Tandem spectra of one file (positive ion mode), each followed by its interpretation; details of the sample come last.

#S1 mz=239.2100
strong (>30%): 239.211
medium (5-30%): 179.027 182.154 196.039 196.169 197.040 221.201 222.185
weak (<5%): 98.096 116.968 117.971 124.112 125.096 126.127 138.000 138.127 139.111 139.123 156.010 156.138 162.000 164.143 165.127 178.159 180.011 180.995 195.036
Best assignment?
The ion is C14H27N2O+. RT 4839 s.
Peak formulas, by exact mass: 98.096 = C6H12N+ loss of C8H15NO; 124.112 = C8H14N+ loss of C6H13NO; 125.096 = C8H13O+ loss of C6H14N2; 126.127 = C8H16N+ loss of C6H11NO; 138.127 = C9H16N+ loss of C5H11NO; 139.111 = C9H15O+ loss of C5H12N2; 139.123 = C8H15N2+ loss of C6H12O; 164.143 = C11H18N+ loss of C3H9NO; 178.159 = C12H20N+ loss of C2H7NO; 182.154 = C11H20NO+ loss of C3H7N; 196.169 = C12H22NO+ loss of C2H5N; 221.201 = C14H25N2+ loss of H2O; 222.185 = C14H24NO+ loss of NH3; 239.211 = precursor

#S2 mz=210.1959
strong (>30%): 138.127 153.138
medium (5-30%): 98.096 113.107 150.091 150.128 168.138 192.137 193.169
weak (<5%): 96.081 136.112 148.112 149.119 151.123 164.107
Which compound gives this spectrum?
Ion C12H24N3+, likely [M+H]+ of C12H23N3; structure open. RT 4851 s.
Peak formulas, by exact mass: 96.081 = C6H10N+ loss of C6H14N2; 98.096 = C6H12N+ loss of C6H12N2; 113.107 = C6H13N2+ loss of C6H11N; 138.127 = C9H16N+ loss of C3H8N2; 150.128 = C10H16N+ loss of C2H8N2; 153.138 = C9H17N2+ loss of C3H7N; 193.169 = C12H21N2+ loss of NH3

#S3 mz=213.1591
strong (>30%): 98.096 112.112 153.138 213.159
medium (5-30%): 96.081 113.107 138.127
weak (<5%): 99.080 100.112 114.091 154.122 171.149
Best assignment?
The ion is C11H21N2O2+. RT 4880 s.
Peak formulas, by exact mass: 96.081 = C6H10N+ loss of C5H11NO2; 98.096 = C6H12N+ loss of C5H9NO2; 112.112 = C7H14N+ loss of C4H7NO2; 113.107 = C6H13N2+ loss of C5H8O2; 138.127 = C9H16N+ loss of C2H5NO2; 153.138 = C9H17N2+ loss of C2H4O2; 213.159 = precursor

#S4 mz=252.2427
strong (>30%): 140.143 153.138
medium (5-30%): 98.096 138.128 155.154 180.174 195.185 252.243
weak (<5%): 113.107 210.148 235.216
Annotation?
Ion C15H30N3+, likely [M+H]+ of C15H29N3; structure open. RT 4903 s.
Peak formulas, by exact mass: 98.096 = C6H12N+ loss of C9H18N2; 138.128 = C9H16N+ loss of C6H14N2; 140.143 = C9H18N+ loss of C6H12N2; 153.138 = C9H17N2+ loss of C6H13N; 155.154 = C9H19N2+ loss of C6H11N; 180.174 = C12H22N+ loss of C3H8N2; 195.185 = C12H23N2+ loss of C3H7N; 252.243 = precursor

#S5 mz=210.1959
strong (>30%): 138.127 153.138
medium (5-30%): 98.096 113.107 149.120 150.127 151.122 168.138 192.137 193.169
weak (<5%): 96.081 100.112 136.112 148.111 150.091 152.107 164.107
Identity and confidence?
Ion C12H24N3+, likely [M+H]+ of C12H23N3; structure open. RT 4916 s.
Peak formulas, by exact mass: 96.081 = C6H10N+ loss of C6H14N2; 98.096 = C6H12N+ loss of C6H12N2; 113.107 = C6H13N2+ loss of C6H11N; 138.127 = C9H16N+ loss of C3H8N2; 150.127 = C10H16N+ loss of C2H8N2; 151.122 = C9H15N2+ loss of C3H9N; 153.138 = C9H17N2+ loss of C3H7N; 193.169 = C12H21N2+ loss of NH3

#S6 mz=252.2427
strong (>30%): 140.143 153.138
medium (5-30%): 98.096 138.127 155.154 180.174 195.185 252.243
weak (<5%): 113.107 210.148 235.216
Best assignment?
Ion C15H30N3+, likely [M+H]+ of C15H29N3; structure open. RT 4969 s.
Peak formulas, by exact mass: 98.096 = C6H12N+ loss of C9H18N2; 138.127 = C9H16N+ loss of C6H14N2; 140.143 = C9H18N+ loss of C6H12N2; 153.138 = C9H17N2+ loss of C6H13N; 155.154 = C9H19N2+ loss of C6H11N; 180.174 = C12H22N+ loss of C3H8N2; 195.185 = C12H23N2+ loss of C3H7N; 252.243 = precursor

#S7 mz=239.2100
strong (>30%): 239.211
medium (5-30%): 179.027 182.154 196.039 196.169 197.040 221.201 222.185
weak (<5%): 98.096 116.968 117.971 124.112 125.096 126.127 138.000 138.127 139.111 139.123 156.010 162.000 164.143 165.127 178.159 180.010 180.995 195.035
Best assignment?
The ion is C14H27N2O+. RT 4970 s.
Peak formulas, by exact mass: 98.096 = C6H12N+ loss of C8H15NO; 124.112 = C8H14N+ loss of C6H13NO; 125.096 = C8H13O+ loss of C6H14N2; 126.127 = C8H16N+ loss of C6H11NO; 138.127 = C9H16N+ loss of C5H11NO; 139.111 = C9H15O+ loss of C5H12N2; 164.143 = C11H18N+ loss of C3H9NO; 178.159 = C12H20N+ loss of C2H7NO; 182.154 = C11H20NO+ loss of C3H7N; 196.169 = C12H22NO+ loss of C2H5N; 221.201 = C14H25N2+ loss of H2O; 222.185 = C14H24NO+ loss of NH3; 239.211 = precursor

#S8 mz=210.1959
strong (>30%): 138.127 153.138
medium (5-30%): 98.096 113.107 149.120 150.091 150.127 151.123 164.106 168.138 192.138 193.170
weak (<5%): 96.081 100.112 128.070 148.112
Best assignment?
Ion C12H24N3+, likely [M+H]+ of C12H23N3; structure open. RT 4982 s.
Peak formulas, by exact mass: 98.096 = C6H12N+ loss of C6H12N2; 113.107 = C6H13N2+ loss of C6H11N; 138.127 = C9H16N+ loss of C3H8N2; 150.127 = C10H16N+ loss of C2H8N2; 151.123 = C9H15N2+ loss of C3H9N; 153.138 = C9H17N2+ loss of C3H7N; 193.170 = C12H21N2+ loss of NH3

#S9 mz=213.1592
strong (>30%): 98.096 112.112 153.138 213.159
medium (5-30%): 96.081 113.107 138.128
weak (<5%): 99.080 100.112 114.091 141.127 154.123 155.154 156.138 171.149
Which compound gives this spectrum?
The ion is C11H21N2O2+. RT 4986 s.
Peak formulas, by exact mass: 96.081 = C6H10N+ loss of C5H11NO2; 98.096 = C6H12N+ loss of C5H9NO2; 100.112 = C6H14N+ loss of C5H7NO2; 112.112 = C7H14N+ loss of C4H7NO2; 113.107 = C6H13N2+ loss of C5H8O2; 138.128 = C9H16N+ loss of C2H5NO2; 153.138 = C9H17N2+ loss of C2H4O2; 213.159 = precursor

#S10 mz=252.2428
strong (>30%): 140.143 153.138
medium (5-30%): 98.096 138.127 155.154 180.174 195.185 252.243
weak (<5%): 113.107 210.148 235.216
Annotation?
Ion C15H30N3+, likely [M+H]+ of C15H29N3; structure open. RT 5035 s.
Peak formulas, by exact mass: 98.096 = C6H12N+ loss of C9H18N2; 138.127 = C9H16N+ loss of C6H14N2; 140.143 = C9H18N+ loss of C6H12N2; 153.138 = C9H17N2+ loss of C6H13N; 155.154 = C9H19N2+ loss of C6H11N; 180.174 = C12H22N+ loss of C3H8N2; 195.185 = C12H23N2+ loss of C3H7N; 252.243 = precursor

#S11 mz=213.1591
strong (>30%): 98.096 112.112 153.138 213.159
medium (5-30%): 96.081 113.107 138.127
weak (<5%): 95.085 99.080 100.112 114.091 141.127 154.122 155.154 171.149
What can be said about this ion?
Ion C11H21N2O2+, likely [M+H]+ of C11H20N2O2; structure open. RT 5057 s.
Peak formulas, by exact mass: 96.081 = C6H10N+ loss of C5H11NO2; 98.096 = C6H12N+ loss of C5H9NO2; 112.112 = C7H14N+ loss of C4H7NO2; 113.107 = C6H13N2+ loss of C5H8O2; 138.127 = C9H16N+ loss of C2H5NO2; 153.138 = C9H17N2+ loss of C2H4O2; 213.159 = precursor

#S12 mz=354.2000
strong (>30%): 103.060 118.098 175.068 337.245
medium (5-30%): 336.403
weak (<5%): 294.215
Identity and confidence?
Unassigned. RT 5091 s.

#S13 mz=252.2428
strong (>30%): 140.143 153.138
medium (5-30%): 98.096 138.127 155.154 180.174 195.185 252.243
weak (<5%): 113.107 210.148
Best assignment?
Ion C15H30N3+, likely [M+H]+ of C15H29N3; structure open. RT 5100 s.
Peak formulas, by exact mass: 98.096 = C6H12N+ loss of C9H18N2; 138.127 = C9H16N+ loss of C6H14N2; 140.143 = C9H18N+ loss of C6H12N2; 153.138 = C9H17N2+ loss of C6H13N; 155.154 = C9H19N2+ loss of C6H11N; 180.174 = C12H22N+ loss of C3H8N2; 195.185 = C12H23N2+ loss of C3H7N; 252.243 = precursor

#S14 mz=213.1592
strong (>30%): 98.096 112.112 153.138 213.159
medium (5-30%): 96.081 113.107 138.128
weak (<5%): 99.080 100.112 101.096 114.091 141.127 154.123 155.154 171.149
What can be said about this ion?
Ion C11H21N2O2+, likely [M+H]+ of C11H20N2O2; structure open. RT 5123 s.
Peak formulas, by exact mass: 96.081 = C6H10N+ loss of C5H11NO2; 98.096 = C6H12N+ loss of C5H9NO2; 112.112 = C7H14N+ loss of C4H7NO2; 113.107 = C6H13N2+ loss of C5H8O2; 138.128 = C9H16N+ loss of C2H5NO2; 153.138 = C9H17N2+ loss of C2H4O2; 213.159 = precursor

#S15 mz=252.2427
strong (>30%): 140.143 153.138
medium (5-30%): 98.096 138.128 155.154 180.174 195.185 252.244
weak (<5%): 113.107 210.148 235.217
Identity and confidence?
Ion C15H30N3+, likely [M+H]+ of C15H29N3; structure open. RT 5165 s.
Peak formulas, by exact mass: 98.096 = C6H12N+ loss of C9H18N2; 138.128 = C9H16N+ loss of C6H14N2; 140.143 = C9H18N+ loss of C6H12N2; 153.138 = C9H17N2+ loss of C6H13N; 155.154 = C9H19N2+ loss of C6H11N; 180.174 = C12H22N+ loss of C3H8N2; 195.185 = C12H23N2+ loss of C3H7N; 252.244 = precursor

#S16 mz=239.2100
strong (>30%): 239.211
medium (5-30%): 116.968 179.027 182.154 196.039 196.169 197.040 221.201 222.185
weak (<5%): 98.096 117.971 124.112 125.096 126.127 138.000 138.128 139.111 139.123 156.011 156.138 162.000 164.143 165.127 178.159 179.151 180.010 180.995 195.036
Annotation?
The ion is C14H27N2O+. RT 5166 s.
Peak formulas, by exact mass: 98.096 = C6H12N+ loss of C8H15NO; 124.112 = C8H14N+ loss of C6H13NO; 125.096 = C8H13O+ loss of C6H14N2; 126.127 = C8H16N+ loss of C6H11NO; 138.128 = C9H16N+ loss of C5H11NO; 139.111 = C9H15O+ loss of C5H12N2; 156.138 = C9H18NO+ loss of C5H9N; 164.143 = C11H18N+ loss of C3H9NO; 178.159 = C12H20N+ loss of C2H7NO; 182.154 = C11H20NO+ loss of C3H7N; 196.169 = C12H22NO+ loss of C2H5N; 221.201 = C14H25N2+ loss of H2O; 222.185 = C14H24NO+ loss of NH3; 239.211 = precursor

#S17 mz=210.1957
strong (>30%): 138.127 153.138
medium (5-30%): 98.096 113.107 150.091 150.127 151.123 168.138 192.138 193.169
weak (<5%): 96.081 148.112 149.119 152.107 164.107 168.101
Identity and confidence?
Ion C12H24N3+, likely [M+H]+ of C12H23N3; structure open. RT 5178 s.
Peak formulas, by exact mass: 98.096 = C6H12N+ loss of C6H12N2; 113.107 = C6H13N2+ loss of C6H11N; 138.127 = C9H16N+ loss of C3H8N2; 150.127 = C10H16N+ loss of C2H8N2; 151.123 = C9H15N2+ loss of C3H9N; 153.138 = C9H17N2+ loss of C3H7N; 193.169 = C12H21N2+ loss of NH3

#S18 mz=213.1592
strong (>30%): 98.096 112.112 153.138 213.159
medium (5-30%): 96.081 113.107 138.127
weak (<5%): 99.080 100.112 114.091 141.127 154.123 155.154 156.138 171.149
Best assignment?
The ion is C11H21N2O2+. RT 5188 s.
Peak formulas, by exact mass: 96.081 = C6H10N+ loss of C5H11NO2; 98.096 = C6H12N+ loss of C5H9NO2; 100.112 = C6H14N+ loss of C5H7NO2; 112.112 = C7H14N+ loss of C4H7NO2; 113.107 = C6H13N2+ loss of C5H8O2; 138.127 = C9H16N+ loss of C2H5NO2; 153.138 = C9H17N2+ loss of C2H4O2; 213.159 = precursor

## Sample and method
Sample origin: Homo sapiens
Mass spectrometer: LTQ Orbitrap Velos
This injection: material: primary human airway epithelial cells; time: 0 h; treatment: icMERS-CoV infection; extract: MPLEx chloroform/methanol, organic phase; method: lipidomics, positive mode, LTQ Orbitrap Velos, HSS T3 column
Project: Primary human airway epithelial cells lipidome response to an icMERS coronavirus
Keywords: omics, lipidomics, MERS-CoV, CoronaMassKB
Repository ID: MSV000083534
